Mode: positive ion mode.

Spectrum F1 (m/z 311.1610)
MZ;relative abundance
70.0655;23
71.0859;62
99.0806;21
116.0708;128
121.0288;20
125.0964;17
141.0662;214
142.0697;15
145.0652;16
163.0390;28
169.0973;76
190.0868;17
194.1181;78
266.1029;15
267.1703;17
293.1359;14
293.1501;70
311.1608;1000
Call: Ion C15H23N2O5+; neutral C15H22N2O5, RDBE 6; structure open. RT 160 s.
Peak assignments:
  311.1608 C15H23N2O5+ (precursor)
  293.1501 C15H21N2O4+ (loss of H2O)
  267.1703 C14H23N2O3+ (loss of CO2)
  266.1029 C13H16NO5+ (loss of C2H7N)
  194.1181 C11H16NO2+ (loss of C4H7NO3)
  190.0868 C11H12NO2+ (loss of C4H11NO3)
  169.0973 C8H13N2O2+ (loss of C7H10O3)
  163.0390 C9H7O3+ (loss of C6H16N2O2)
  145.0652 C10H9O+ (loss of C5H14N2O4)
  141.0662 C6H9N2O2+ (loss of C9H14O3)
  125.0964 C8H13O+ (loss of C7H10N2O4)
  121.0288 C7H5O2+ (loss of C8H18N2O3)
  116.0708 C5H10NO2+ (loss of C10H13NO3)
  99.0806 C6H11O+
  71.0859 C5H11+
  70.0655 C4H8N+

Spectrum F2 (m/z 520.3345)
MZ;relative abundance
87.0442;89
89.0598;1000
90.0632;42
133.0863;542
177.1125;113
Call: [M+NH4]+ of undecaethylene glycol (C22H46O12); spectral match. O(CCOCCOCCOCCO)CCOCCOCCOCCOCCOCCOCCO. Class: Organic oxygen compounds / Organooxygen compounds. RT 160 s.
Peak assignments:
  177.1125 C8H17O4+
  133.0863 C6H13O3+
  89.0598 C4H9O2+
  87.0442 C4H7O2+

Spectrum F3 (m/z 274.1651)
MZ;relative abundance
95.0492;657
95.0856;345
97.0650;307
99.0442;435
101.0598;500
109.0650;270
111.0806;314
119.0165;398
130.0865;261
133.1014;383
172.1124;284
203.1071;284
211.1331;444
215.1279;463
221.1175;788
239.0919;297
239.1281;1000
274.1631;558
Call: Composition C13H24NO5+; not identified further. Estimated probability 0.98. RT 158 s.
Peak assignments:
  274.1631 C13H24NO5+ (precursor)
  239.1281 C13H19O4+ (loss of H2O + NH3)
  221.1175 C13H17O3+ (loss of 2 H2O + NH3)
  215.1279 C11H19O4+ (loss of C2H5NO)
  211.1331 C12H19O3+ (loss of CH5NO2)
  203.1071 C13H15O2+ (loss of H9NO3)
  172.1124 C12H14N+ (loss of CH10O5)
  133.1014 C10H13+ (loss of C3H11NO5)
  111.0806 C7H11O+ (loss of C6H13NO4)
  109.0650 C7H9O+ (loss of C6H15NO4)
  101.0598 C5H9O2+ (loss of C8H15NO3)
  99.0442 C5H7O2+ (loss of C8H17NO3)
  97.0650 C6H9O+ (loss of C7H15NO4)
  95.0856 C7H11+ (loss of C6H13NO5)
  95.0492 C6H7O+ (loss of C7H17NO4)

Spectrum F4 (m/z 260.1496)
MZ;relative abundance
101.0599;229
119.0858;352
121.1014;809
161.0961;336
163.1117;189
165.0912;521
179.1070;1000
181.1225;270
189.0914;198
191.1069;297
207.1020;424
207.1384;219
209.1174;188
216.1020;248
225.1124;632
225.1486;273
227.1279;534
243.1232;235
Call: Likely formula C12H18O5 ([M+NH4]+, ion C12H22NO5+). Estimated probability 0.93. RT 162 s.
Peak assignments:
  243.1232 C12H19O5+ (loss of NH3)
  225.1124 C12H17O4+ (loss of H2O + NH3)
  207.1020 C12H15O3+ (loss of 2 H2O + NH3)
  189.0914 C12H13O2+ (loss of H9NO3)
  181.1225 C11H17O2+ (loss of CH5NO3)
  179.1070 C11H15O2+ (loss of CH7NO3)
  165.0912 C10H13O2+ (loss of C2H9NO3)
  163.1117 C11H15O+ (loss of CH7NO4)
  161.0961 C11H13O+ (loss of CH9NO4)
  121.1014 C9H13+ (loss of C3H9NO5)
  119.0858 C9H11+ (loss of C3H11NO5)
  101.0599 C5H9O2+ (loss of C7H13NO3)

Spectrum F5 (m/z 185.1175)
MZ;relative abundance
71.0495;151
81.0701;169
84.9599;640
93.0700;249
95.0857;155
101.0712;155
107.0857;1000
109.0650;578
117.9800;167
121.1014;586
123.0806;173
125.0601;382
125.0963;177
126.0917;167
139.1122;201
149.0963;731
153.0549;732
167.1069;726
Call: Composition C10H17O3+; not identified further. Estimated probability 1.00. RT 164 s.
Peak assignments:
  167.1069 C10H15O2+ (loss of H2O)
  149.0963 C10H13O+ (loss of 2 H2O)
  139.1122 C9H15O+ (loss of CH2O2)
  125.0963 C8H13O+ (loss of C2H4O2)
  125.0601 C7H9O2+ (loss of C3H8O)
  123.0806 C8H11O+ (loss of C2H6O2)
  121.1014 C9H13+ (loss of CH2O2 + H2O)
  109.0650 C7H9O+ (loss of C3H8O2)
  107.0857 C8H11+ (loss of C2H6O3)
  95.0857 C7H11+ (loss of C3H6O3)
  93.0700 C7H9+ (loss of C3H8O3)
  81.0701 C6H9+ (loss of C4H8O3)
  71.0495 C4H7O+ (loss of C6H10O2)

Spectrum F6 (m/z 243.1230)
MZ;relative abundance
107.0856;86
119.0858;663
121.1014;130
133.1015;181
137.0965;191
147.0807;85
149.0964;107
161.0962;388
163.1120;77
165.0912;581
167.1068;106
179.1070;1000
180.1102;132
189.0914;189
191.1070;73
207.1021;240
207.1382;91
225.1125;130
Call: Composition C12H19O5+; not identified further. Estimated probability 1.00. RT 161 s.
Peak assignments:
  225.1125 C12H17O4+ (loss of H2O)
  207.1021 C12H15O3+ (loss of 2 H2O)
  189.0914 C12H13O2+ (loss of 3 H2O)
  179.1070 C11H15O2+ (loss of CH2O2 + H2O)
  167.1068 C10H15O2+ (loss of C2H4O3)
  165.0912 C10H13O2+ (loss of C2H6O3)
  163.1120 C11H15O+ (loss of CH4O4)
  161.0962 C11H13O+ (loss of CH6O4)
  149.0964 C10H13O+ (loss of C2H6O4)
  147.0807 C10H11O+ (loss of C2H8O4)
  137.0965 C9H13O+ (loss of C3H6O4)
  133.1015 C10H13+ (loss of C2H6O5)
  121.1014 C9H13+ (loss of C3H6O5)
  119.0858 C9H11+ (loss of C3H8O5)
  107.0856 C8H11+ (loss of C4H8O5)

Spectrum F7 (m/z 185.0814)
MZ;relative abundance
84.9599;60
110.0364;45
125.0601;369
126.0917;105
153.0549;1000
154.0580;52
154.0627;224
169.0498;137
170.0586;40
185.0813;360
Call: Likely formula C9H12O4 ([M+H]+, ion C9H13O4+). Estimated probability 0.95. RT 161 s.
Peak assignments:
  185.0813 C9H13O4+ (precursor)
  169.0498 C8H9O4+ (loss of CH4)
  154.0627 C8H10O3+•
  153.0549 C8H9O3+ (loss of CH4O)
  125.0601 C7H9O2+ (loss of C2H4O2)
Ranked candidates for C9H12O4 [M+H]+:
  3,4,5-Trimethoxyphenol, COc1cc(O)cc(OC)c1OC (14%)
  2,4,5-trimethoxyphenol, COc1cc(OC)c(OC)cc1O (14%)
  2,4,6-Trimethoxyphenol, COc1cc(OC)c(O)c(OC)c1 (3%)
  other (69%)

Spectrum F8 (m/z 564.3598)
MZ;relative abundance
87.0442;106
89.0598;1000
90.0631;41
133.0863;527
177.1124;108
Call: Putatively dodecaethylene glycol (C24H50O13, [M+NH4]+): OCCOCCOCCOCCOCCOCCOCCOCCOCCOCCOCCOCCO Stereochemistry is not determined. RT 164 s.
Peak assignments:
  177.1124 C8H17O4+
  133.0863 C6H13O3+
  89.0598 C4H9O2+
  87.0442 C4H7O2+

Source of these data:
Organism: Homo sapiens
Instrument: Q Exactive
Study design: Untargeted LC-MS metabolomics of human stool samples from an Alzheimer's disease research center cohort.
Run details: material: stool
Dataset: U19 Stanford ADRC Samples
